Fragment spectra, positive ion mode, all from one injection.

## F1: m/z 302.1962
strong (>30%): 253.1435 [C14H21O4+ (CH7NO lost)] 167.1067 [C10H15O2+] 225.1486 [C13H21O3+ (C2H7NO2 lost)] 267.1593 [C15H23O4+ (H2O + NH3 lost)] 211.1329 [C12H19O3+ (C3H9NO2 lost)] 169.0860 [C9H13O3+]
medium (5-30%): 197.1534 [C12H21O2+] 179.1432 [C12H19O+] 113.0597 [C6H9O2+] 131.0704 [C6H11O3+] 111.0804 [C7H11O+] 207.1379 [C13H19O2+ (C2H9NO3 lost)] 141.0909 [C8H13O2+] 151.0756 [C9H11O2+] 139.0753 [C8H11O2+] 85.0649 [C5H9O+] 285.1707 [C15H25O5+ (NH3 lost)] 95.0856 [C7H11+]
-> Ion formula C15H28NO5+; adduct and structure open. RT 599 s.

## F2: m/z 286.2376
strong (>30%): 254.2116 [C15H28NO2+ (CH4O lost)]
medium (5-30%): 208.2061 [C14H26N+ (C2H6O3 lost)] 191.1794 [C14H23+ (C2H9NO3 lost)] 95.0856 [C7H11+] 135.1168 [C10H15+] 109.1013 [C8H13+] 121.1012 [C9H13+] 209.1902 [C14H25O+ (C2H7NO2 lost)] 81.0701 [C6H9+] 152.1435 [C10H18N+] 107.0854 [C8H11+] 97.1012 [C7H13+] 83.0856 [C6H11+] 138.1278 [C9H16N+]
weak (<5%): 236.2006 [C15H26NO+ (CH6O2 lost)] 149.1324 [C11H17+] 226.2164 166.1589
-> Likely formula C16H31NO3 ([M+H]+, ion C16H32NO3+). RT 600 s.

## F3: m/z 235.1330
strong (>30%): 235.1328 [precursor] 165.0547 [C9H9O3+ (C5H10 lost)]
medium (5-30%): 189.1636 175.1114 [C12H15O+ (C2H4O2 lost)] 217.1220 [C14H17O2+ (H2O lost)] 133.1007 [C10H13+] 119.0854 [C9H11+] 147.1167 [C11H15+ (C3H4O3 lost)] 163.0754 [C10H11O2+ (C4H8O lost)]
weak (<5%): 189.0906 [C12H13O2+ (C2H6O lost)] 175.1481 97.0648 [C6H9O+] 175.0753 [C11H11O2+ (C3H8O lost)] 161.1319 [C12H17+ (C2H2O3 lost)] 105.0702 [C8H9+] 107.0854 [C8H11+] 151.0759 [C9H11O2+ (C5H8O lost)] 161.0962 [C11H13O+ (C3H6O2 lost)]
-> Ion formula C14H19O3+; adduct and structure open. RT 601 s.

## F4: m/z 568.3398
strong (>30%): 184.0735 [C5H15NO4P+] 104.1070 [C5H14NO+]
medium (5-30%): 86.0964 [C5H12N+] 125.0001 [C2H6O4P+] 550.3293 [C30H49NO6P+ (H2O lost)] 95.0856 [C7H11+]
weak (<5%): 121.1012 [C9H13+] 109.1012 107.0856 133.1010 531.7683 81.0700 119.0859
-> Level 3: LPC 22:6 | C30H50NO7P | [M+H]+. Double-bond position and branching are not determined. RT 603 s.

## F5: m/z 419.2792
strong (>30%): 419.2803 [precursor] 209.1173 [C12H17O3+] 181.1224 [C11H17O2+]
medium (5-30%): 97.1014 [C7H13+] 321.1699 [C18H25O5+ (C7H14 lost)]
weak (<5%): 125.0962 [C8H13O+] 107.0856 [C8H11+] 109.1011 [C8H13+] 95.0858 [C7H11+] 153.1277 [C10H17O+] 137.0960 [C9H13O+] 180.1140 95.0491 [C6H7O+] 93.0698 [C7H9+] 191.1071 [C12H15O2+] 141.0547 [C7H9O3+] 85.0651 [C5H9O+] 135.0804 [C9H11O+]
-> Ion formula C25H39O5+; adduct and structure open. RT 603 s.

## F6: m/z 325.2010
strong (>30%): 209.1172 [C12H17O3+] 237.1121 [C13H17O4+ (C5H12O lost)]
medium (5-30%): 269.1383 [C14H21O5+ (C4H8 lost)] 153.0546 [C8H9O3+] 293.1748 [C17H25O4+ (CH4O lost)] 191.1066 [C12H15O2+] 181.0495 [C9H9O4+] 111.0440 [C6H7O2+]
weak (<5%): 325.2015 [precursor]
-> Tentative composition C18H29O5+. RT 606 s.

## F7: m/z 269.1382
strong (>30%): 209.1173 [C12H17O3+ (C2H4O2 lost)] 237.1122 [C13H17O4+ (CH4O lost)] 213.1121 [C11H17O4+ (C3H4O lost)]
medium (5-30%): 181.0861 [C10H13O3+ (C4H8O2 lost)] 153.0547 [C8H9O3+] 228.2690 125.0234 [C6H5O3+] 191.1068 [C12H15O2+ (C2H6O3 lost)] 111.0443 [C6H7O2+] 157.0497 [C7H9O4+] 181.0500 [C9H9O4+ (C5H12O lost)] 115.0388 [C5H7O3+] 181.1215 [C11H17O2+ (C3H4O3 lost)]
weak (<5%): 153.0916 [C9H13O2+]
-> Ion formula C14H21O5+; adduct and structure open. RT 607 s.

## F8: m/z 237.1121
strong (>30%): 209.1171 [C12H17O3+ (CO lost)]
medium (5-30%): 191.1063 [C12H15O2+ (CH2O2 lost)] 153.0548 [C8H9O3+ (C5H8O lost)] 111.0443 [C6H7O2+] 172.9772 107.0857 [C8H11+] 181.1227 [C11H17O2+ (C2O2 lost)] 181.0497 [C9H9O4+ (C4H8 lost)] 95.0855 [C7H11+] 121.1014 [C9H13+] 163.1118 [C11H15O+ (C2H2O3 lost)] 237.1096 [precursor] 179.1071 [C11H15O2+ (C2H2O2 lost)] 135.1167 [C10H15+] 173.1330 125.0595 [C7H9O2+] 135.0800 [C9H11O+] 177.0905 [C11H13O2+ (C2H4O2 lost)]
-> Ion formula C13H17O4+; adduct and structure open. RT 608 s.

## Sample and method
Source given for the study: environmental samples
Mass spectrometer: Q Exactive
Preparation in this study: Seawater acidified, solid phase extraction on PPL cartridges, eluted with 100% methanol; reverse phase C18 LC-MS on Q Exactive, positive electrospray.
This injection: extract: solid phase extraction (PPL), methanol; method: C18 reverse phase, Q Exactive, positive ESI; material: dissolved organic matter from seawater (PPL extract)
Study: Lab ETNP 2017 and 2018
